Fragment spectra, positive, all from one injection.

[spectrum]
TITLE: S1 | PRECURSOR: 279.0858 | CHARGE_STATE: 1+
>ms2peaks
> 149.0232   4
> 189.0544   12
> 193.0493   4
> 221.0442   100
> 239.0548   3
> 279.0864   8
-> Composition C14H15O6+; not identified further. Likely class: Benzene and substituted derivatives. Retention time: 750 s.

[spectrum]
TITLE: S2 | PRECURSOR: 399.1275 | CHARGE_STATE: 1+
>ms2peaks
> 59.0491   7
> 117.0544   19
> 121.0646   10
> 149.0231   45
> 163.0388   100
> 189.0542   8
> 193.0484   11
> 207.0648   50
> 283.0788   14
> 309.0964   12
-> Assigned ions: 207.0648 C11H11O4+, 163.0388 C9H7O3+. Ion C18H23O10+, likely [M+H]+ of C18H22O10; structure open. Retention time: 762 s.

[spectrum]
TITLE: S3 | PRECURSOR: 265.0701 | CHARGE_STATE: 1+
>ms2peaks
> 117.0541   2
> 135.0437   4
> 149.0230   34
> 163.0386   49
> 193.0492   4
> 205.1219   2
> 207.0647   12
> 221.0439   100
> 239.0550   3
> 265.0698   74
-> Composition C13H13O6+; not identified further. Retention time: 771 s.

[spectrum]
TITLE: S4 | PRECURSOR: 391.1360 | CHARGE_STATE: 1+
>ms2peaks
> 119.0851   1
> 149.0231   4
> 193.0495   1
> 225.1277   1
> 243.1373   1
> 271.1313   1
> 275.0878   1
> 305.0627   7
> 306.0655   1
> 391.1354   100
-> Fragment formulas: 305.0627 C13H14NaO7+, 193.0495 C10H9O4+, 149.0231 C8H5O3+, 119.0851 C9H11+. Ion C18H24NaO8+, likely [M+Na]+ of C18H24O8; structure open. Retention time: 797 s.

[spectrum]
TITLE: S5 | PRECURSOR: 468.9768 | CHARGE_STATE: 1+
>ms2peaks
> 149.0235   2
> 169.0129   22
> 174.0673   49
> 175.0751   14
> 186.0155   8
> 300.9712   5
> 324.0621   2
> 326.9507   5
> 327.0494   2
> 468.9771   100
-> Unassigned. Retention time: 799 s.

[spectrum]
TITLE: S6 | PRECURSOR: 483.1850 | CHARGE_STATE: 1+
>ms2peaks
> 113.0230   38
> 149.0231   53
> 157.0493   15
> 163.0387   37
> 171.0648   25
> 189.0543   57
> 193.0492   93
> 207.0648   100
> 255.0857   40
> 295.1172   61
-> Main product ions: 295.1172 C15H19O6+, 255.0857 C12H15O6+, 207.0648 C11H11O4+, 193.0492 C10H9O4+, 189.0543 C11H9O3+, 149.0231 C8H5O3+. Best ion formula, uncertain: C23H31O11+. Retention time: 870 s.

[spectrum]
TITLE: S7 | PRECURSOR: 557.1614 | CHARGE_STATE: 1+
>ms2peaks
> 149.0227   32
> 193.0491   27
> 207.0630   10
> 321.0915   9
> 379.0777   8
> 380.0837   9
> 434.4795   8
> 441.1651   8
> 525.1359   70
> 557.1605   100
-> Assigned ions: 525.1359 C25H26NaO11+, 149.0227 C8H5O3+. Ion C26H30NaO12+, likely [M+Na]+ of C26H30O12; structure open. Retention time: 872 s.

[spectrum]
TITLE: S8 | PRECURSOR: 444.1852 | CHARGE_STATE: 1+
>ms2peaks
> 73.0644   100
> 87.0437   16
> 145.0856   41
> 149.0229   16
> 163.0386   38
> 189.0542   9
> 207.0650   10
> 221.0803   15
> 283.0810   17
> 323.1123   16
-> Ion C20H30NO10+, likely [M+NH4]+ of C20H26O10; structure open. Retention time: 919 s.

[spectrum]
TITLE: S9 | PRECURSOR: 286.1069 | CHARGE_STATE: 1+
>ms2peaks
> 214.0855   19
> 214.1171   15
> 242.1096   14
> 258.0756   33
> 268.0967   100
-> Unknown. Retention time: 939 s.

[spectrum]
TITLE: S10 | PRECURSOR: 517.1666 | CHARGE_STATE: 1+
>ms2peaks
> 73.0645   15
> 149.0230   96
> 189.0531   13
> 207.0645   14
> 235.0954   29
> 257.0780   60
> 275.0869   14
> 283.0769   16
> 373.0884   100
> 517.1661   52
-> Ion C24H30NaO11+, likely [M+Na]+ of C24H30O11; structure open. Likely class: Carboxylic acids and derivatives. Retention time: 983 s.

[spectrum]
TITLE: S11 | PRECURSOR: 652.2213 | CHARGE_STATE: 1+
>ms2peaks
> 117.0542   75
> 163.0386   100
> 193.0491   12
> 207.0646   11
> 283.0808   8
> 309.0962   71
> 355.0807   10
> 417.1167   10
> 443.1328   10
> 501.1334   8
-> Ion C30H38NO15+, likely [M+NH4]+ of C30H34O15; structure open. Likely class: Carboxylic acids and derivatives. Retention time: 997 s.

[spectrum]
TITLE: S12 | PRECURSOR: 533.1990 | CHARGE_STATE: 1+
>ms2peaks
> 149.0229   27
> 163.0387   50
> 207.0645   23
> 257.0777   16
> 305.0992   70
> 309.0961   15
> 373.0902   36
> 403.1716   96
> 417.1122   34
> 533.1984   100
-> Fragment formulas: 403.1716 C20H28NaO7+, 305.0992 C14H18NaO6+, 257.0777 C13H14NaO4+, 207.0645 C11H11O4+, 163.0387 C9H7O3+, 149.0229 C8H5O3+. Ion C25H34NaO11+, likely [M+Na]+ of C25H34O11; structure open. Retention time: 1009 s.

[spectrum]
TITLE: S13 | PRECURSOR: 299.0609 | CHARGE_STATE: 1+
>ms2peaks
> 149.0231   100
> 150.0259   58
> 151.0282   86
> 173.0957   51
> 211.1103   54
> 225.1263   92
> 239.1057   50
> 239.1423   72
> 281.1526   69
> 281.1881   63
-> Unassigned. Retention time: 1045 s.

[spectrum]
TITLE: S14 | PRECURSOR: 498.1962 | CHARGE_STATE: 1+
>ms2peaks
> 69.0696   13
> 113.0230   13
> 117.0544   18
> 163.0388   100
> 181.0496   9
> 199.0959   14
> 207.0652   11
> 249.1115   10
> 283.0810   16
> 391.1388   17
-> Ion C23H32NO11+, likely [M+NH4]+ of C23H28O11; structure open. Retention time: 1065 s.

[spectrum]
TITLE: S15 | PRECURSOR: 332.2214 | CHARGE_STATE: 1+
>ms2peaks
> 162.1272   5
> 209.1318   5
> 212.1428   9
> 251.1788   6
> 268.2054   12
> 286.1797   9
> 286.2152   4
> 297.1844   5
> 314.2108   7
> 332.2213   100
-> Composition C20H30NO3+; not identified further. Retention time: 1096 s.

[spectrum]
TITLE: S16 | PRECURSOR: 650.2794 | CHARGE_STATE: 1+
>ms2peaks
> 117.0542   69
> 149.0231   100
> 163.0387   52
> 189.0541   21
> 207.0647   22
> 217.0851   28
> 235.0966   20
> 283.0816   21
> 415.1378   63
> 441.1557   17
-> Fragments: 149.0231 C8H5O3+, 117.0542 C5H9O3+. Ion C32H44NO13+, likely [M+NH4]+ of C32H40O13; structure open. Likely class: Carboxylic acids and derivatives. Retention time: 1102 s.

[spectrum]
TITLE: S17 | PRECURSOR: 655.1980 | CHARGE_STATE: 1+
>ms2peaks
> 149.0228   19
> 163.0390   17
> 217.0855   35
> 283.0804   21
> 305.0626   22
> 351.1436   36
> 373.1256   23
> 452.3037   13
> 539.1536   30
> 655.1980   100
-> Fragment formulas: 539.1536 C28H27O11+, 373.1256 C18H22NaO7+, 351.1436 C18H23O7+, 305.0626 C13H14NaO7+, 283.0804 C13H15O7+, 217.0855 C13H13O3+. Ion C31H36NaO14+, likely [M+Na]+ of C31H36O14; structure open. Retention time: 1110 s.

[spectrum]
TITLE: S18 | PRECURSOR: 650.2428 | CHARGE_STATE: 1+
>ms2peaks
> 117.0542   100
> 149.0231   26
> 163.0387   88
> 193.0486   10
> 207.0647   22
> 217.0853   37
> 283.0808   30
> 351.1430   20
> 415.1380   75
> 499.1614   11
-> Main product ions: 415.1380 C22H23O8+, 283.0808 C13H15O7+, 217.0853 C13H13O3+, 163.0387 C9H7O3+, 149.0231 C8H5O3+, 117.0542 C5H9O3+. Ion C31H40NO14+, likely [M+NH4]+ of C31H36O14; structure open. Retention time: 1110 s.

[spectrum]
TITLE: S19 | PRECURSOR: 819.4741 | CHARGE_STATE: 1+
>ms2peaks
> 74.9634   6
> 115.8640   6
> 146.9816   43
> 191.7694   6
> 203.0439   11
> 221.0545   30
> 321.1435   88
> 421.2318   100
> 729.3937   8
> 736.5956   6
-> Composition C36H78NaO14P2+; not identified further. Likely class: Organic phosphoric acids and derivatives. Retention time: 1133 s.

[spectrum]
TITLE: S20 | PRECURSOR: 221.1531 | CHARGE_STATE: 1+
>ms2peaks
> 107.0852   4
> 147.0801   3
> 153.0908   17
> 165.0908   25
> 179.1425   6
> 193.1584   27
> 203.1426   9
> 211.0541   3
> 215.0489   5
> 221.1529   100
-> Composition C14H21O2+; not identified further. Retention time: 1134 s.

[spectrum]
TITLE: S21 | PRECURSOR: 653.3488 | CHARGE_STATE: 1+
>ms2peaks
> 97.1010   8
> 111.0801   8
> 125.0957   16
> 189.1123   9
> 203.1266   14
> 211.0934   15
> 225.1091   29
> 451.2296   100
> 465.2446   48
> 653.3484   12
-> Ion C32H54NaO12+, likely [M+Na]+ of C32H54O12; structure open. Retention time: 1211 s.

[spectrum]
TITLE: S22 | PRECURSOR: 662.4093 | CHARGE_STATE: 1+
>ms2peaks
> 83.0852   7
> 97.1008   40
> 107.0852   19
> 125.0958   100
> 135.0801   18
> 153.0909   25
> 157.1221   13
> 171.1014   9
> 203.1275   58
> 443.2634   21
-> Main product ions: 203.1275 C10H19O4+, 125.0958 C8H13O+, 97.1008 C7H13+. Ion C33H60NO12+, likely [M+NH4]+ of C33H56O12; structure open. Retention time: 1226 s.
Possible structures for C33H56O12 [M+NH4]+ (probability): COC(=O)CCCCCCCC(=O)OCC(COC(=O)CCCCCCCC(=O)OC)OC(=O)CCCCCCCC(=O)OC (in silico): 17%; other: 83%

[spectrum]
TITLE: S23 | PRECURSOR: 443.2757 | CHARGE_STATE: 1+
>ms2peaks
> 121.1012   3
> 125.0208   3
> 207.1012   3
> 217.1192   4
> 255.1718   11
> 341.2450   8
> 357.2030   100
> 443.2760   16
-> Ion C25H40NaO5+, likely [M+Na]+ of C25H40O5; structure open. Likely class: Prenol lipids. Retention time: 1246 s.

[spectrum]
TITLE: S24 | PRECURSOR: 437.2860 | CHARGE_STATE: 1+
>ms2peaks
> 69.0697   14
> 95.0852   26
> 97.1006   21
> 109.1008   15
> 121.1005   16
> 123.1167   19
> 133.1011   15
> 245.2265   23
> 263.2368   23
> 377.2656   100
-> Ion C23H42NaO6+, likely [M+Na]+ of C23H42O6; structure open. Retention time: 1273 s.

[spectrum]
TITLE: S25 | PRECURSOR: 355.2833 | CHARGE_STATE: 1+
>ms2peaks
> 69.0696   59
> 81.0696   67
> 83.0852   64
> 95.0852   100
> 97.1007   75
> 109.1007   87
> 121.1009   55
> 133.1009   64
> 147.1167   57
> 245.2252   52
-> Composition C21H39O4+; not identified further. Retention time: 1273 s.

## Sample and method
Source given for the study: environmental samples
MS platform: Q Exactive
Preparation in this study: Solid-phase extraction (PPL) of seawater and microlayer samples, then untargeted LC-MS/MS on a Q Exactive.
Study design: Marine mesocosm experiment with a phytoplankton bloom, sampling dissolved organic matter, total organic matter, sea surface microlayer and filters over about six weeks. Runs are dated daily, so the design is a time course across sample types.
Extract: solid-phase extraction (PPL)
Setting: seaspray mesocosm
Material: dissolved organic matter
Project: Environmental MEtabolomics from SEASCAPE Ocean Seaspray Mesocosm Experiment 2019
